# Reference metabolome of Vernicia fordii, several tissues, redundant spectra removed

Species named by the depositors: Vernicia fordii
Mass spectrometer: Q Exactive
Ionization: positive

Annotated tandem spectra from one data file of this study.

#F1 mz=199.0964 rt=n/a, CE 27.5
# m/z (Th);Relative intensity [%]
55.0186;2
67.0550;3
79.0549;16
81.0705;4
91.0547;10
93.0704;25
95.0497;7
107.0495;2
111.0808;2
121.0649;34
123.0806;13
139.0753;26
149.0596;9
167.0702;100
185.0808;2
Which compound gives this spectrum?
Likely formula C10H14O4 ([M+H]+, ion C10H15O4+).
Fragment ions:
- 79.0549 C6H7+
- 81.0705 C6H9+
- 91.0547 C7H7+
- 93.0704 C7H9+
- 95.0497 C6H7O+
- 121.0649 C8H9O+ (loss of C2H6O3)
- 123.0806 C8H11O+ (loss of C2H4O3)
- 139.0753 C8H11O2+ (loss of C2H4O2)
- 149.0596 C9H9O2+ (loss of CH6O2)
- 167.0702 C9H11O3+ (loss of CH4O)

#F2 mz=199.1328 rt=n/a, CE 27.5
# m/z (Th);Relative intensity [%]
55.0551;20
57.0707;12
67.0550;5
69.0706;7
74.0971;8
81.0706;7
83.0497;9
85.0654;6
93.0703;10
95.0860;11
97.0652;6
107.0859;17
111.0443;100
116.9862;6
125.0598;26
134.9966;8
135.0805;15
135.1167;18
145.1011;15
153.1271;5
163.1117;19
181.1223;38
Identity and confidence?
Ion formula C11H19O3+; adduct and structure open.
Fragment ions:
- 55.0551 C4H7+
- 57.0707 C4H9+
- 67.0550 C5H7+
- 69.0706 C5H9+
- 81.0706 C6H9+
- 83.0497 C5H7O+
- 85.0654 C5H9O+
- 93.0703 C7H9+
- 95.0860 C7H11+
- 97.0652 C6H9O+
- 107.0859 C8H11+ (loss of C3H8O3)
- 111.0443 C6H7O2+ (loss of C5H12O)
- 125.0598 C7H9O2+ (loss of C4H10O)
- 135.0805 C9H11O+ (loss of C2H8O2)
- 135.1167 C10H15+ (loss of CH2O2 + H2O)
- 145.1011 C11H13+ (loss of 3 H2O)
- 153.1271 C10H17O+ (loss of CH2O2)
- 163.1117 C11H15O+ (loss of 2 H2O)
- 181.1223 C11H17O2+ (loss of H2O)

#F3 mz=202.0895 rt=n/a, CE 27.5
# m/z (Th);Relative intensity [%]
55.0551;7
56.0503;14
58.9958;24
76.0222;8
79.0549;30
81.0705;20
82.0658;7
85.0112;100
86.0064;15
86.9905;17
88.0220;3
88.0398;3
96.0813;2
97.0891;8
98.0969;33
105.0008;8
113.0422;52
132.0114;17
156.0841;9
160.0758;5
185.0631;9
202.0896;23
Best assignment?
Ion formula C9H16NO2S+; adduct and structure open. Likely class: Carboxylic acids and derivatives.
Fragment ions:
- 55.0551 C4H7+
- 56.0503 C3H6N+
- 58.9958 C2H3S+
- 76.0222 C2H6NS+
- 79.0549 C6H7+
- 81.0705 C6H9+
- 82.0658 C5H8N+
- 85.0112 C4H5S+
- 86.0064 C3H4NS+
- 86.9905 C3H3OS+
- 98.0969 C6H12N+
- 105.0008 C3H5O2S+ (loss of C6H11N)
- 113.0422 C6H9S+ (loss of C3H7NO2)
- 132.0114 C4H6NO2S+ (loss of C5H10)
- 156.0841 C8H14NS+ (loss of CH2O2)
- 185.0631 C9H13O2S+ (loss of NH3)
- 202.0896 precursor

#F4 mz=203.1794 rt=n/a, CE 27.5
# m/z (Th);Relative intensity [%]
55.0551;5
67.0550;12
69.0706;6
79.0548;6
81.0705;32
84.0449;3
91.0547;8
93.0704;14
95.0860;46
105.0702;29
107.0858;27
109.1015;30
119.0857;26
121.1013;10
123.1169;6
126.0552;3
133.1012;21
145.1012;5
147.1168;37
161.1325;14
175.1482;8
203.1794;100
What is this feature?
Ion formula C15H23+; adduct and structure open.
Fragment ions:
- 55.0551 C4H7+
- 67.0550 C5H7+
- 69.0706 C5H9+
- 79.0548 C6H7+
- 81.0705 C6H9+
- 91.0547 C7H7+
- 93.0704 C7H9+
- 95.0860 C7H11+
- 105.0702 C8H9+ (loss of C7H14)
- 107.0858 C8H11+ (loss of C7H12)
- 109.1015 C8H13+ (loss of C7H10)
- 119.0857 C9H11+ (loss of C6H12)
- 121.1013 C9H13+ (loss of C6H10)
- 123.1169 C9H15+ (loss of C6H8)
- 133.1012 C10H13+ (loss of C5H10)
- 145.1012 C11H13+ (loss of C4H10)
- 147.1168 C11H15+ (loss of C4H8)
- 161.1325 C12H17+ (loss of C3H6)
- 175.1482 C13H19+ (loss of C2H4)
- 203.1794 precursor

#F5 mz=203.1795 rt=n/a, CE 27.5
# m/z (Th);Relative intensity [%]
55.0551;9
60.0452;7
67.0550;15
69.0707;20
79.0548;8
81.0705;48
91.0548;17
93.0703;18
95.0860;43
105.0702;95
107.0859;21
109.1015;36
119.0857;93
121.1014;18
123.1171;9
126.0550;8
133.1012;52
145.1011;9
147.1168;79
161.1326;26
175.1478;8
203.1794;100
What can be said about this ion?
Ion formula C15H23+; adduct and structure open.
Fragment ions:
- 55.0551 C4H7+
- 67.0550 C5H7+
- 69.0707 C5H9+
- 79.0548 C6H7+
- 81.0705 C6H9+
- 91.0548 C7H7+
- 93.0703 C7H9+
- 95.0860 C7H11+
- 105.0702 C8H9+ (loss of C7H14)
- 107.0859 C8H11+ (loss of C7H12)
- 109.1015 C8H13+ (loss of C7H10)
- 119.0857 C9H11+ (loss of C6H12)
- 121.1014 C9H13+ (loss of C6H10)
- 123.1171 C9H15+ (loss of C6H8)
- 133.1012 C10H13+ (loss of C5H10)
- 145.1011 C11H13+ (loss of C4H10)
- 147.1168 C11H15+ (loss of C4H8)
- 161.1326 C12H17+ (loss of C3H6)
- 175.1478 C13H19+ (loss of C2H4)
- 203.1794 precursor

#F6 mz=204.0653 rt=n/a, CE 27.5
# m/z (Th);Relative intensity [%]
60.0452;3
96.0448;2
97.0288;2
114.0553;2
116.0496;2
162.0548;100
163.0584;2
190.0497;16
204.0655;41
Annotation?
Likely formula C11H9NO3 ([M+H]+, ion C11H10NO3+).
Candidates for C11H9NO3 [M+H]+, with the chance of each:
- methyl 4-oxo-1H-quinoline-2-carboxylate, COC(=O)c1cc(=O)c2ccccc2[nH]1: 0.25
- none of these: 0.75
Fragment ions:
- 162.0548 C9H8NO2+ (loss of C2H2O)
- 190.0497 C10H8NO3+ (loss of CH2)
- 204.0655 precursor

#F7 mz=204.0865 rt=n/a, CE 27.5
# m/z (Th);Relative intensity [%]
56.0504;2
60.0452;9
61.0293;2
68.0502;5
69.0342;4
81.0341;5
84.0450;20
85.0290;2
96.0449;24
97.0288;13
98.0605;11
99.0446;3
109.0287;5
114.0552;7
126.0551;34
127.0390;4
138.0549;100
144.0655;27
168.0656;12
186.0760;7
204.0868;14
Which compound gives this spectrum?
Neutral formula C8H15NO6 ([M+H-H2O]+); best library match N-acetylglucosamine, SMILES CC(O)=NC1C(O)OC(CO)C(O)C1O. The isomer N-Acetyl-D-Mannosamine (CC(=O)NC(C=O)C(O)C(O)C(O)CO) fits about as well.
Fragment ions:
- 56.0504 C3H6N+
- 60.0452 C2H6NO+
- 61.0293 C2H5O2+
- 68.0502 C4H6N+
- 69.0342 C4H5O+
- 81.0341 C5H5O+
- 84.0450 C4H6NO+
- 85.0290 C4H5O2+
- 96.0449 C5H6NO+
- 97.0288 C5H5O2+
- 98.0605 C5H8NO+
- 99.0446 C5H7O2+
- 109.0287 C6H5O2+ (loss of C2H9NO3)
- 114.0552 C5H8NO2+ (loss of C3H6O3)
- 126.0551 C6H8NO2+ (loss of C2H6O3)
- 127.0390 C6H7O3+ (loss of C2H7NO2)
- 138.0549 C7H8NO2+ (loss of CH6O3)
- 144.0655 C6H10NO3+ (loss of C2H4O2)
- 168.0656 C8H10NO3+ (loss of 2 H2O)
- 186.0760 C8H12NO4+ (loss of H2O)
- 204.0868 precursor

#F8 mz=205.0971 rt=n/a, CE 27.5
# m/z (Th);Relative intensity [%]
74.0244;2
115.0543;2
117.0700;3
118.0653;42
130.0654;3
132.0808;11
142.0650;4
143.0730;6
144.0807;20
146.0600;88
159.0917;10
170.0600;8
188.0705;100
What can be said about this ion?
C11H12N2O2, seen as [M+H]+. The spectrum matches Tryptophan, NC(Cc1c[nH]c2ccccc12)C(=O)O (MSI level 2).
Fragment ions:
- 74.0244 C2H4NO2+
- 115.0543 C9H7+ (loss of C2H6N2O2)
- 117.0700 C9H9+ (loss of C2H4N2O2)
- 118.0653 C8H8N+ (piece *c1c[nH]c2ccccc12)
- 130.0654 C9H8N+ indolylmethyl (quinolinium)
- 132.0808 C9H10N+ (piece *Cc1c[nH]c2ccccc12)
- 142.0650 C10H8N+ (loss of CH5NO2)
- 144.0807 C10H10N+ (loss of CH3NO2)
- 146.0600 C9H8NO+ (loss of C2H5NO)
- 159.0917 C10H11N2+ tryptophan immonium
- 170.0600 C11H8NO+ (loss of H2O + NH3)
- 188.0705 C11H10NO2+ (loss of NH3)

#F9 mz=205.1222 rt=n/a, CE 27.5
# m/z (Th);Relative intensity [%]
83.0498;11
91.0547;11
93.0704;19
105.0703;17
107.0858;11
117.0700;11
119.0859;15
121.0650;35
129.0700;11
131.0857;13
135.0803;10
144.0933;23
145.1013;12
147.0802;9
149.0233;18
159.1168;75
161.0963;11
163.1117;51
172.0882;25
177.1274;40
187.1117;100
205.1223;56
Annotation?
Ion formula C13H17O2+; adduct and structure open.
Fragment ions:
- 83.0498 C5H7O+
- 91.0547 C7H7+
- 93.0704 C7H9+
- 105.0703 C8H9+
- 107.0858 C8H11+ (loss of C5H6O2)
- 117.0700 C9H9+ (loss of C4H8O2)
- 119.0859 C9H11+ (loss of C4H6O2)
- 121.0650 C8H9O+ (loss of C5H8O)
- 129.0700 C10H9+ (loss of C3H8O2)
- 131.0857 C10H11+ (loss of C3H6O2)
- 135.0803 C9H11O+ (loss of C4H6O)
- 144.0933 C11H12+•
- 145.1013 C11H13+ (loss of C2H4O2)
- 147.0802 C10H11O+ (loss of C3H6O)
- 159.1168 C12H15+ (loss of CH2O2)
- 161.0963 C11H13O+ (loss of C2H4O)
- 163.1117 C11H15O+ (loss of C2H2O)
- 172.0882 C12H12O+•
- 177.1274 C12H17O+ (loss of CO)
- 187.1117 C13H15O+ (loss of H2O)
- 205.1223 precursor

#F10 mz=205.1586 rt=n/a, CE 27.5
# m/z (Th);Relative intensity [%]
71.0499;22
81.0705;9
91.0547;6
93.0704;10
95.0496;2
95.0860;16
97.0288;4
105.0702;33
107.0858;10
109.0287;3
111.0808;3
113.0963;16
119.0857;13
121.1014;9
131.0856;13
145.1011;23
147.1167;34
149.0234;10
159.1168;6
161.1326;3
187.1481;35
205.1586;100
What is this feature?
Ion formula C14H21O+; adduct and structure open.
Fragment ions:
- 71.0499 C4H7O+
- 81.0705 C6H9+
- 91.0547 C7H7+
- 93.0704 C7H9+
- 95.0496 C6H7O+
- 95.0860 C7H11+
- 105.0702 C8H9+
- 107.0858 C8H11+ (loss of C6H10O)
- 111.0808 C7H11O+ (loss of C7H10)
- 113.0963 C7H13O+ (loss of C7H8)
- 119.0857 C9H11+ (loss of C5H10O)
- 121.1014 C9H13+ (loss of C5H8O)
- 131.0856 C10H11+ (loss of C4H10O)
- 145.1011 C11H13+ (loss of C3H8O)
- 147.1167 C11H15+ (loss of C3H6O)
- 159.1168 C12H15+ (loss of C2H6O)
- 161.1326 C12H17+ (loss of C2H4O)
- 187.1481 C14H19+ (loss of H2O)
- 205.1586 precursor

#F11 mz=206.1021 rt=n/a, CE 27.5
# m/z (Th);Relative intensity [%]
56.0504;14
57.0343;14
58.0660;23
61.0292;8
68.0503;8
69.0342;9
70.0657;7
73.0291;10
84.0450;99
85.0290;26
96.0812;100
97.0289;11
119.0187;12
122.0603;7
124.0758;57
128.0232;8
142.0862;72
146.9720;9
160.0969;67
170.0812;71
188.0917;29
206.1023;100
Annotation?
Likely formula C8H15NO5 ([M+H]+, ion C8H16NO5+).
Fragment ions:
- 56.0504 C3H6N+
- 57.0343 C3H5O+
- 58.0660 C3H8N+
- 61.0292 C2H5O2+
- 68.0503 C4H6N+
- 69.0342 C4H5O+
- 70.0657 C4H8N+
- 73.0291 C3H5O2+
- 84.0450 C4H6NO+
- 85.0290 C4H5O2+
- 96.0812 C6H10N+
- 97.0289 C5H5O2+
- 122.0603 C7H8NO+ (loss of CH8O4)
- 124.0758 C7H10NO+ (loss of CH6O4)
- 142.0862 C7H12NO2+ (loss of CH2O2 + H2O)
- 160.0969 C7H14NO3+ (loss of CH2O2)
- 170.0812 C8H12NO3+ (loss of 2 H2O)
- 188.0917 C8H14NO4+ (loss of H2O)
- 206.1023 precursor

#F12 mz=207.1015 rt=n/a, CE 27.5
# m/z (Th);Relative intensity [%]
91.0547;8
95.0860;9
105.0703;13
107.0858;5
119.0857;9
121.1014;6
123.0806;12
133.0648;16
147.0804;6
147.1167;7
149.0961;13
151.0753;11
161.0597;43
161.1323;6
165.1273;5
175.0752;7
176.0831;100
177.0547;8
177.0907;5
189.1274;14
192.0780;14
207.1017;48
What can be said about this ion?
Ion formula C12H15O3+; adduct and structure open.
Fragment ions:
- 91.0547 C7H7+
- 95.0860 C7H11+
- 105.0703 C8H9+
- 107.0858 C8H11+
- 119.0857 C9H11+ (loss of C3H4O3)
- 121.1014 C9H13+ (loss of C3H2O3)
- 123.0806 C8H11O+ (loss of C4H4O2)
- 133.0648 C9H9O+ (loss of C3H6O2)
- 147.0804 C10H11O+ (loss of C2H4O2)
- 149.0961 C10H13O+ (loss of C2H2O2)
- 151.0753 C9H11O2+ (loss of C3H4O)
- 161.0597 C10H9O2+ (loss of C2H6O)
- 175.0752 C11H11O2+ (loss of CH4O)
- 176.0831 C11H12O2+•
- 177.0547 C10H9O3+ (loss of C2H6)
- 177.0907 C11H13O2+ (loss of CH2O)
- 192.0780 C11H12O3+•
- 207.1017 precursor

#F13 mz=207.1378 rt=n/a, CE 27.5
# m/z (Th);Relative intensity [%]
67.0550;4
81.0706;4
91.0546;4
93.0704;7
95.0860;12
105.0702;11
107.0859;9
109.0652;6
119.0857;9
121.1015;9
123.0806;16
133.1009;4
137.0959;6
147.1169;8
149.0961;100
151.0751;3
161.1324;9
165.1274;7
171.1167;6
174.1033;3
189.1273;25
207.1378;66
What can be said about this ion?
Ion formula C13H19O2+; adduct and structure open.
Fragment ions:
- 93.0704 C7H9+
- 95.0860 C7H11+
- 105.0702 C8H9+
- 107.0859 C8H11+
- 109.0652 C7H9O+ (loss of C6H10O)
- 119.0857 C9H11+ (loss of C4H8O2)
- 121.1015 C9H13+ (loss of C4H6O2)
- 123.0806 C8H11O+ (loss of C5H8O)
- 137.0959 C9H13O+ (loss of C4H6O)
- 147.1169 C11H15+ (loss of C2H4O2)
- 149.0961 C10H13O+ (loss of C3H6O)
- 161.1324 C12H17+ (loss of CH2O2)
- 165.1274 C11H17O+ (loss of C2H2O)
- 171.1167 C13H15+ (loss of 2 H2O)
- 189.1273 C13H17O+ (loss of H2O)
- 207.1378 precursor

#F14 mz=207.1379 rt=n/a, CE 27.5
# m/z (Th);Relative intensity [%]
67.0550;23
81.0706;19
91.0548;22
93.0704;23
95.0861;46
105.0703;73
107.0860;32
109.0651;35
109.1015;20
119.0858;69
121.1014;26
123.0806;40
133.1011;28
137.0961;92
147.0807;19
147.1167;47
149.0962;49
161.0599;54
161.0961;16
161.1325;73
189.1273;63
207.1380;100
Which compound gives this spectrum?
Likely formula C13H18O2 ([M+H]+, ion C13H19O2+).
Fragment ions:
- 67.0550 C5H7+
- 81.0706 C6H9+
- 91.0548 C7H7+
- 93.0704 C7H9+
- 95.0861 C7H11+
- 105.0703 C8H9+
- 107.0860 C8H11+
- 109.0651 C7H9O+ (loss of C6H10O)
- 109.1015 C8H13+ (loss of C5H6O2)
- 119.0858 C9H11+ (loss of C4H8O2)
- 121.1014 C9H13+ (loss of C4H6O2)
- 123.0806 C8H11O+ (loss of C5H8O)
- 133.1011 C10H13+ (loss of C3H6O2)
- 137.0961 C9H13O+ (loss of C4H6O)
- 147.0807 C10H11O+ (loss of C3H8O)
- 147.1167 C11H15+ (loss of C2H4O2)
- 149.0962 C10H13O+ (loss of C3H6O)
- 161.0961 C11H13O+ (loss of C2H6O)
- 161.1325 C12H17+ (loss of CH2O2)
- 189.1273 C13H17O+ (loss of H2O)
- 207.1380 precursor

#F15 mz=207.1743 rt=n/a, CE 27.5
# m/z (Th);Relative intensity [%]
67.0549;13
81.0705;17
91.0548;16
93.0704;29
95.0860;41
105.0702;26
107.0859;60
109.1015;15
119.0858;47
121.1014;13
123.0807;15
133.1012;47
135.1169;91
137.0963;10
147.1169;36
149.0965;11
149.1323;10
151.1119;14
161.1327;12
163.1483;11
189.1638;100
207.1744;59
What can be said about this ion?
Ion formula C14H23O+; adduct and structure open.
Fragment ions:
- 67.0549 C5H7+
- 81.0705 C6H9+
- 91.0548 C7H7+
- 93.0704 C7H9+
- 95.0860 C7H11+
- 105.0702 C8H9+
- 107.0859 C8H11+
- 109.1015 C8H13+ (loss of C6H10O)
- 119.0858 C9H11+ (loss of C5H12O)
- 121.1014 C9H13+ (loss of C5H10O)
- 123.0807 C8H11O+ (loss of C6H12)
- 133.1012 C10H13+ (loss of C4H10O)
- 135.1169 C10H15+ (loss of C4H8O)
- 137.0963 C9H13O+ (loss of C5H10)
- 147.1169 C11H15+ (loss of C3H8O)
- 149.0965 C10H13O+ (loss of C4H10)
- 149.1323 C11H17+ (loss of C3H6O)
- 151.1119 C10H15O+ (loss of C4H8)
- 161.1327 C12H17+ (loss of C2H6O)
- 163.1483 C12H19+ (loss of C2H4O)
- 189.1638 C14H21+ (loss of H2O)
- 207.1744 precursor

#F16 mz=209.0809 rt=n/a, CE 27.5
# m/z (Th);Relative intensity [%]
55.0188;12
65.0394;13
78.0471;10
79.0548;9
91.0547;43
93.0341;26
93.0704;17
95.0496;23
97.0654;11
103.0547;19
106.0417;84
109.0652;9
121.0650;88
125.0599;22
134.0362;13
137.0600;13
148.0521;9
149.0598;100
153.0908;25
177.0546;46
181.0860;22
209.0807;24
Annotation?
Ion formula C11H13O4+; adduct and structure open.
Fragment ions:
- 55.0188 C3H3O+
- 65.0394 C5H5+
- 78.0471 C6H6+•
- 79.0548 C6H7+
- 91.0547 C7H7+
- 93.0341 C6H5O+
- 93.0704 C7H9+
- 95.0496 C6H7O+
- 97.0654 C6H9O+
- 103.0547 C8H7+
- 106.0417 C7H6O+•
- 109.0652 C7H9O+
- 121.0650 C8H9O+ (loss of C3H4O3)
- 125.0599 C7H9O2+ (loss of C4H4O2)
- 134.0362 C8H6O2+•
- 137.0600 C8H9O2+ (loss of C3H4O2)
- 149.0598 C9H9O2+ (loss of C2H4O2)
- 153.0908 C9H13O2+ (loss of C2O2)
- 177.0546 C10H9O3+ (loss of CH4O)
- 181.0860 C10H13O3+ (loss of CO)
- 209.0807 precursor

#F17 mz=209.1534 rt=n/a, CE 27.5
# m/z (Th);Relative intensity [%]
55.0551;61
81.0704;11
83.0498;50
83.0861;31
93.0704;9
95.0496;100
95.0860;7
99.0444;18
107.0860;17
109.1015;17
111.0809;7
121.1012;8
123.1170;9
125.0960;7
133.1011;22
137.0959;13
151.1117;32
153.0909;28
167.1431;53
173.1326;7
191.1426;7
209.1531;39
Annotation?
Ion formula C13H21O2+; adduct and structure open.
Fragment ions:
- 55.0551 C4H7+
- 81.0704 C6H9+
- 83.0498 C5H7O+
- 83.0861 C6H11+
- 93.0704 C7H9+
- 95.0496 C6H7O+
- 95.0860 C7H11+
- 99.0444 C5H7O2+
- 107.0860 C8H11+
- 109.1015 C8H13+
- 111.0809 C7H11O+ (loss of C6H10O)
- 121.1012 C9H13+ (loss of C4H8O2)
- 123.1170 C9H15+ (loss of C4H6O2)
- 125.0960 C8H13O+ (loss of C5H8O)
- 133.1011 C10H13+ (loss of C3H8O2)
- 137.0959 C9H13O+ (loss of C4H8O)
- 151.1117 C10H15O+ (loss of C3H6O)
- 153.0909 C9H13O2+ (loss of C4H8)
- 167.1431 C11H19O+ (loss of C2H2O)
- 173.1326 C13H17+ (loss of 2 H2O)
- 191.1426 C13H19O+ (loss of H2O)
- 209.1531 precursor

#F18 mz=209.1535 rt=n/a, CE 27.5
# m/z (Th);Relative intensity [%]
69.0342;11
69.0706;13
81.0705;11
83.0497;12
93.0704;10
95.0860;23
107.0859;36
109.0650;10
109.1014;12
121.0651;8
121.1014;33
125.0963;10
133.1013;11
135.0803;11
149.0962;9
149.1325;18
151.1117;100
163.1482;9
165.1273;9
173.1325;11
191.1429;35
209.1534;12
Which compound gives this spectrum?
Ion formula C13H21O2+; adduct and structure open.
Fragment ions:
- 69.0342 C4H5O+
- 69.0706 C5H9+
- 81.0705 C6H9+
- 83.0497 C5H7O+
- 93.0704 C7H9+
- 95.0860 C7H11+
- 107.0859 C8H11+
- 109.0650 C7H9O+
- 109.1014 C8H13+
- 121.0651 C8H9O+ (loss of C5H12O)
- 121.1014 C9H13+ (loss of C4H8O2)
- 125.0963 C8H13O+ (loss of C5H8O)
- 133.1013 C10H13+ (loss of C3H8O2)
- 135.0803 C9H11O+ (loss of C4H10O)
- 149.0962 C10H13O+ (loss of C3H8O)
- 149.1325 C11H17+ (loss of C2H4O2)
- 151.1117 C10H15O+ (loss of C3H6O)
- 163.1482 C12H19+ (loss of CH2O2)
- 165.1273 C11H17O+ (loss of C2H4O)
- 173.1325 C13H17+ (loss of 2 H2O)
- 191.1429 C13H19O+ (loss of H2O)
- 209.1534 precursor

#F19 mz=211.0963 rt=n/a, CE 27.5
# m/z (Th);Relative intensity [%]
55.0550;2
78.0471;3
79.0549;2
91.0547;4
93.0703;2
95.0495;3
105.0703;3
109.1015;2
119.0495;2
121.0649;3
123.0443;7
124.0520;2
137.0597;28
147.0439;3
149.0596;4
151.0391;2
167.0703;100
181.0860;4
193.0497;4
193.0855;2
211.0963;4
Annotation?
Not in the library, but it fragments like 1-(2-hydroxy-4,6-dimethoxyphenyl)-2-methoxyethan-1-one (COCC(=O)c1c(O)cc(OC)cc1OC) offset by -15.9949 = -O. (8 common, 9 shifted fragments) So [M+H]+ of C11H14O4. The formula is firmer than the structure.
Fragment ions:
- 79.0549 C6H7+
- 91.0547 C7H7+
- 93.0703 C7H9+
- 95.0495 C6H7O+
- 105.0703 C8H9+
- 119.0495 C8H7O+ (loss of C3H8O3)
- 121.0649 C8H9O+ (loss of C3H6O3)
- 137.0597 C8H9O2+ (loss of C3H6O2)
- 147.0439 C9H7O2+ (loss of C2H8O2)
- 149.0596 C9H9O2+ (loss of C2H6O2)
- 151.0391 C8H7O3+ (loss of C3H8O)
- 167.0703 C9H11O3+ (loss of C2H4O)
- 181.0860 C10H13O3+ (loss of CH2O)
- 193.0855 C11H13O3+ (loss of H2O)
- 211.0963 precursor

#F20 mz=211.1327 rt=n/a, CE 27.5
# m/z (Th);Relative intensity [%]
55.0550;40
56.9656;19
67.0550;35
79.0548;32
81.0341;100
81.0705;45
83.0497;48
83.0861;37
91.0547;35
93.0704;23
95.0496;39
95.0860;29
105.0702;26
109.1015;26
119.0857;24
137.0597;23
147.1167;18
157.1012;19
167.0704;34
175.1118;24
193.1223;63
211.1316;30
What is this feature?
Ion formula C12H19O3+; adduct and structure open.
Candidates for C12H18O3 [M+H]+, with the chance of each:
- 2-furan-octanoic acid, O=C(O)CCCCCCCc1ccco1: 0.47
- none of these: 0.53
Fragment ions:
- 55.0550 C4H7+
- 67.0550 C5H7+
- 79.0548 C6H7+
- 81.0341 C5H5O+
- 81.0705 C6H9+
- 83.0497 C5H7O+
- 83.0861 C6H11+
- 91.0547 C7H7+
- 93.0704 C7H9+
- 95.0496 C6H7O+
- 95.0860 C7H11+
- 105.0702 C8H9+
- 109.1015 C8H13+
- 119.0857 C9H11+ (loss of C3H8O3)
- 137.0597 C8H9O2+ (loss of C4H10O)
- 147.1167 C11H15+ (loss of CH2O2 + H2O)
- 157.1012 C12H13+ (loss of 3 H2O)
- 167.0704 C9H11O3+ (loss of C3H8)
- 175.1118 C12H15O+ (loss of 2 H2O)
- 193.1223 C12H17O2+ (loss of H2O)
- 211.1316 precursor
